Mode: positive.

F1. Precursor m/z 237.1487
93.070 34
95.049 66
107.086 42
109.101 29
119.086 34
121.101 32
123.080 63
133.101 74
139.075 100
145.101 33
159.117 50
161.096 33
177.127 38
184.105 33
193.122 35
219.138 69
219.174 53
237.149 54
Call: Likely formula C14H20O3 ([M+H]+, ion C14H21O3+). (p = 0.86). Retention 365 s.
Fragment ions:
- m/z 237.149 C14H21O3+ precursor
- m/z 219.138 C14H19O2+
- m/z 193.122 C12H17O2+
- m/z 177.127 C12H17O+
- m/z 161.096 C11H13O+
- m/z 159.117 C12H15+
- m/z 145.101 C11H13+
- m/z 139.075 C8H11O2+
- m/z 133.101 C10H13+
- m/z 123.080 C8H11O+
- m/z 119.086 C9H11+
- m/z 109.101 C8H13+
- m/z 107.086 C8H11+
- m/z 95.049 C6H7O+
- m/z 93.070 C7H9+

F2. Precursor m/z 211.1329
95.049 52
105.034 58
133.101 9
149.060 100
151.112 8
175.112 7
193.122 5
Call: Ion formula C12H19O3+; adduct and structure open. (p = 1.00). Retention 365 s.
Fragment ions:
- m/z 193.122 C12H17O2+
- m/z 175.112 C12H15O+
- m/z 151.112 C10H15O+
- m/z 149.060 C9H9O2+
- m/z 133.101 C10H13+
- m/z 105.034 C7H5O+
- m/z 95.049 C6H7O+

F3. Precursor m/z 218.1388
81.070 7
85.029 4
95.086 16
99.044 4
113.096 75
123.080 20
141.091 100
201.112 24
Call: Ion formula C10H20NO4+; adduct and structure open. (p = 1.00). Retention 368 s.
Fragment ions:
- m/z 201.112 C10H17O4+
- m/z 141.091 C8H13O2+
- m/z 123.080 C8H11O+
- m/z 113.096 C7H13O+
- m/z 99.044 C5H7O2+
- m/z 95.086 C7H11+
- m/z 85.029 C4H5O2+
- m/z 81.070 C6H9+

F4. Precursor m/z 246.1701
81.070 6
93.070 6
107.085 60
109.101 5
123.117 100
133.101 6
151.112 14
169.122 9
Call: Ion formula C12H24NO4+; adduct and structure open. Likely class: Prenol lipids. (p = 1.00). Retention 366 s.
Fragment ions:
- m/z 169.122 C10H17O2+
- m/z 151.112 C10H15O+
- m/z 133.101 C10H13+
- m/z 123.117 C9H15+
- m/z 109.101 C8H13+
- m/z 107.085 C8H11+
- m/z 93.070 C7H9+
- m/z 81.070 C6H9+

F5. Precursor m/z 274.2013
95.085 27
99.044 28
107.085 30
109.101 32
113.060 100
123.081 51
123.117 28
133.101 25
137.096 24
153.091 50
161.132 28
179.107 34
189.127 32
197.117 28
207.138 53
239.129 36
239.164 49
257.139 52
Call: Ion formula C14H28NO4+; adduct and structure open. (p = 0.95). Retention 366 s.
Fragment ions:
- m/z 239.164 C14H23O3+
- m/z 207.138 C13H19O2+
- m/z 197.117 C11H17O3+
- m/z 189.127 C13H17O+
- m/z 179.107 C11H15O2+
- m/z 161.132 C12H17+
- m/z 137.096 C9H13O+
- m/z 133.101 C10H13+
- m/z 123.117 C9H15+
- m/z 123.081 C8H11O+
- m/z 113.060 C6H9O2+
- m/z 109.101 C8H13+
- m/z 107.085 C8H11+
- m/z 99.044 C5H7O2+
- m/z 95.085 C7H11+

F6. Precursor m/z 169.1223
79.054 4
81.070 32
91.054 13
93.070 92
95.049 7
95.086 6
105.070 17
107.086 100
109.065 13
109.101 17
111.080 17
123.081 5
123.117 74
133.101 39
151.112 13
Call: Likely formula C10H16O2 ([M+H]+, ion C10H17O2+). (p = 0.95). Retention 367 s.
Fragment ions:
- m/z 151.112 C10H15O+
- m/z 133.101 C10H13+
- m/z 123.117 C9H15+
- m/z 123.081 C8H11O+
- m/z 111.080 C7H11O+
- m/z 109.101 C8H13+
- m/z 109.065 C7H9O+
- m/z 107.086 C8H11+
- m/z 105.070 C8H9+
- m/z 95.086 C7H11+
- m/z 95.049 C6H7O+
- m/z 93.070 C7H9+
- m/z 91.054 C7H7+
- m/z 81.070 C6H9+
- m/z 79.054 C6H7+

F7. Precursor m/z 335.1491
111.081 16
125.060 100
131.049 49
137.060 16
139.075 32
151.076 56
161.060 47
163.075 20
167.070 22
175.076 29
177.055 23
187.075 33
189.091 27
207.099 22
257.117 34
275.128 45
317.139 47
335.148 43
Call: Ion formula C18H23O6+; adduct and structure open. (p = 0.99). Retention 367 s.
Fragment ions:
- m/z 335.148 C18H23O6+ precursor
- m/z 317.139 C18H21O5+
- m/z 275.128 C16H19O4+
- m/z 257.117 C16H17O3+
- m/z 189.091 C12H13O2+
- m/z 187.075 C12H11O2+
- m/z 177.055 C10H9O3+
- m/z 175.076 C11H11O2+
- m/z 167.070 C9H11O3+
- m/z 163.075 C10H11O2+
- m/z 161.060 C10H9O2+
- m/z 151.076 C9H11O2+
- m/z 139.075 C8H11O2+
- m/z 137.060 C8H9O2+
- m/z 131.049 C9H7O+
- m/z 125.060 C7H9O2+
- m/z 111.081 C7H11O+

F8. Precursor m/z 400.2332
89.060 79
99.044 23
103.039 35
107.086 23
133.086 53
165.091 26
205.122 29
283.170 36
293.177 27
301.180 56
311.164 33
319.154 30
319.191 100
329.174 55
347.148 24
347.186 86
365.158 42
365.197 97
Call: Ion formula C20H34NO7+; adduct and structure open. (p = 0.99). Retention 363 s.
Fragment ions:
- m/z 365.197 C20H29O6+
- m/z 347.186 C20H27O5+
- m/z 329.174 C20H25O4+
- m/z 319.191 C19H27O4+
- m/z 319.154 C18H23O5+
- m/z 311.164 C20H23O3+
- m/z 301.180 C19H25O3+
- m/z 283.170 C19H23O2+
- m/z 205.122 C13H17O2+
- m/z 165.091 C10H13O2+
- m/z 133.086 C6H13O3+
- m/z 107.086 C8H11+
- m/z 103.039 C4H7O3+
- m/z 99.044 C5H7O2+
- m/z 89.060 C4H9O2+

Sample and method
Source given for the study: environmental samples
MS platform: Q Exactive
Study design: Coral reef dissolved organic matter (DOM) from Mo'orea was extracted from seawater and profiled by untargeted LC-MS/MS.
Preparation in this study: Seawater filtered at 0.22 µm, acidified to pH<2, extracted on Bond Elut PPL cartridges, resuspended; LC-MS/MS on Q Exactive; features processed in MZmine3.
Setting: coral reef, Mo'orea
Material: seawater DOM (PPL extract)
Method: Q Exactive LC-MS/MS, PPL extract
Study: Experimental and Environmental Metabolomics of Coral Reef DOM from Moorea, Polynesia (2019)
